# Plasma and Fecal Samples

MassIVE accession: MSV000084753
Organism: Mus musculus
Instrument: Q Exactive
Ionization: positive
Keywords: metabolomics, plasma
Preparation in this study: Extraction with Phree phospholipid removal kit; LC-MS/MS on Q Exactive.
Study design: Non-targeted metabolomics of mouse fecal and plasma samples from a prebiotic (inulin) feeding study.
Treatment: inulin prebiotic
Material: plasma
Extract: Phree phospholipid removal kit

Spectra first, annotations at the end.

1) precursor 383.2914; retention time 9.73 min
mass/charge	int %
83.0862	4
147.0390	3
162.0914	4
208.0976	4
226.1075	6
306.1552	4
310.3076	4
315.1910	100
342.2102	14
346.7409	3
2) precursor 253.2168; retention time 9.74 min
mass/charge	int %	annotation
79.0551	3
81.0706	24	C6H9+
83.0864	13	C6H11+
85.1019	6	C6H13+
93.0707	3
95.0862	29	C7H11+
97.1017	9	C7H13+
105.0702	2
109.1017	17	C8H13+
111.1171	2
119.0859	3
121.1016	3
123.1171	7	C9H15+
133.1016	6	C10H13+
135.1175	2
147.1169	3
151.1485	3
161.1332	2
217.1958	4
225.2216	100	C15H29O+ loss of CO
235.2063	2
253.2174	2	C16H29O2+ (precursor)
3) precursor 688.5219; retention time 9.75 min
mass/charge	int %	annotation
85.1019	16	C6H13+
87.0448	9	C4H7O2+
89.0604	100	C4H9O2+
97.1019	3	C7H13+
99.1174	3	C7H15+
111.1174	2	C8H15+
113.1330	2	C8H17+
117.0915	9	C6H13O2+
131.0705	3	C6H11O3+
133.0863	53	C6H13O3+
175.0971	2	C8H15O4+
177.1127	17	C8H17O4+
213.2212	2	C14H29O+
221.1392	3	C10H21O5+
257.2484	7	C16H33O2+
301.2747	4	C18H37O3+
671.4969	4	C34H71O12+ loss of NH3
688.5131	3
4) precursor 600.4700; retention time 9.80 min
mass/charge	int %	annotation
83.0861	3
85.1020	16	C6H13+
87.0448	3
89.0604	100	C4H9O2+
97.1018	4
99.1175	4
111.1173	4
117.0915	5	C6H13O2+
130.0866	2
131.0710	2
133.0863	54	C6H13O3+
175.0974	2
177.1125	17	C8H17O4+
257.2476	10	C16H33O2+
301.2748	6	C18H37O3+
415.2542	4	C18H39O10+
583.4429	8	C30H63O10+ loss of NH3
600.4667	3	C30H66NO10+ (precursor)
5) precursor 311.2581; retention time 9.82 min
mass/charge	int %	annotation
79.0550	9	C6H7+
81.0706	32	C6H9+
83.0863	12	C6H11+
91.0549	21	C7H7+
93.0706	14	C7H9+
95.0862	40	C7H11+
97.0654	16	C6H9O+
97.1018	9	C7H13+
99.0809	3	C6H11O+
105.0705	67	C8H9+
107.0861	18	C8H11+
109.1017	22	C8H13+
111.0812	6	C7H11O+
119.0861	6	C9H11+
121.1016	38	C9H13+
123.1172	8	C9H15+
125.0961	3	C8H13O+
133.1017	5	C10H13+
135.1172	31	C10H15+
147.1171	7	C11H15+
149.1328	12	C11H17+
161.1329	10	C12H17+
163.1484	4	C12H19+
167.0860	3
175.1486	12
181.1010	3
193.1018	6
205.1015	11
207.1170	3
219.1171	6
233.1333	6
257.2271	6
275.2372	32	C19H31O+ loss of 2 H2O
293.2145	5
293.2478	100	C19H33O2+ loss of H2O
311.2570	39	C19H35O3+ (precursor)
6) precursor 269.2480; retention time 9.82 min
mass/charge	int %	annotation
79.0550	2	C6H7+
81.0706	21	C6H9+
83.0863	14	C6H11+
85.0654	2	C5H9O+
90.9774	2
91.9240	1
93.0705	5	C7H9+
95.0862	30	C7H11+
97.1018	11	C7H13+
99.0811	2	C6H11O+
105.0702	1
107.0861	5	C8H11+
109.1017	16	C8H13+
111.0814	1
111.1173	3	C8H15+
113.0963	1
121.1016	6	C9H13+
123.1172	6	C9H15+
135.1170	8	C10H15+
137.1330	4	C10H17+
149.1331	6
151.1481	4	C11H19+
163.1485	2
169.1592	1
171.0805	2
177.1644	3
191.1802	1
193.8842	1
204.2339	1
213.1278	10
226.1352	1
227.1433	5
228.2320	2
233.2269	4	C17H29+ loss of 2 H2O
251.2378	2	C17H31O+ loss of H2O
269.2479	100	C17H33O2+ (precursor)
7) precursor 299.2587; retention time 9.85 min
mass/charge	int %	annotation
81.0706	70	C6H9+
83.0863	91	C6H11+
85.0656	11	C5H9O+
85.1019	42	C6H13+
93.0706	18	C7H9+
95.0862	84	C7H11+
97.0655	12	C6H9O+
97.1018	100	C7H13+
99.0811	20	C6H11O+
105.0705	11	C8H9+
107.0863	15	C8H11+
109.1017	67	C8H13+
111.0812	13	C7H11O+
111.1174	50	C8H15+
113.0966	35	C7H13O+
119.0861	15	C9H11+
121.1016	36	C9H13+
123.1173	35	C9H15+
125.1328	16	C9H17+
127.1122	43	C8H15O+
133.1015	25	C10H13+
135.1173	25	C10H15+
137.1329	18	C10H17+
147.1172	26	C11H15+
149.1329	20	C11H17+
151.1485	13	C11H19+
161.1329	24	C12H17+
163.1485	19	C12H19+
165.1279	13
175.1484	19
189.1639	11
245.2266	41	C18H29+ loss of 3 H2O
253.2531	22	C17H33O+ loss of CH2O2
263.2374	34	C18H31O+ loss of 2 H2O
281.2477	14	C18H33O2+ loss of H2O
299.2586	90	C18H35O3+ (precursor)
8) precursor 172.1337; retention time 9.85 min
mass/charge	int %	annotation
81.0706	4	C6H9+ loss of C3H9NO2
83.0862	4	C6H11+ loss of C3H7NO2
85.0655	2
91.0549	3
93.0705	2
95.0862	6	C7H11+ loss of C2H7NO2
109.1017	100	C8H13+ loss of CH5NO2
111.0811	4
119.0860	8	C9H11+ loss of 2 H2O + NH3
137.0963	6	C9H13O+ loss of H2O + NH3
155.1069	13	C9H15O2+ loss of NH3
172.1336	4	C9H18NO2+ (precursor)

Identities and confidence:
1 (383.2914): Unassigned.
2 (253.2168): The ion is C16H29O2+. Likely class: Fatty Acyls.
Ranked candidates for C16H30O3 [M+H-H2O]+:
  5-Oxohexadecanoic acid, CCCCCCCCCCCC(=O)CCCC(=O)O (0.30)
  not listed (0.70)
3 (688.5219): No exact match. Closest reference: Polidocanol, CCCCCCCCCCCCOCCOCCOCCOCCOCCOCCOCCOCCOCCO ([M+NH4]+ 600.4681), shifted by +88.0524 (+C4H8O2). So [M+NH4]+ of C34H70O12. The scaffold is a hypothesis.
4 (600.4700): C30H66NO10+; most likely C30H62O10 as [M+NH4]+. No structure assigned. Likely class: Organooxygen compounds. Confidence 0.97.
Ranked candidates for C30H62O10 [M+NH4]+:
  CCCCCCCCCCOCC(C)OCC(C)OCCOCCOCCOCCOCCOCCOCCO (0.51)
  Polidocanol, CCCCCCCCCCCCOCCOCCOCCOCCOCCOCCOCCOCCOCCO (0.03)
  not listed (0.46)
5 (311.2581): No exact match. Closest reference: FA 20:2 ([M+H]+ 309.2788), shifted by +1.9793 (+O -CH2). So [M+H]+ of C19H34O3. The formula is firmer than the structure.
6 (269.2480): The ion is C17H33O2+. Confidence 1.00.
7 (299.2587): The ion is C18H35O3+.
8 (172.1337): The ion is C9H18NO2+. Confidence 1.00.
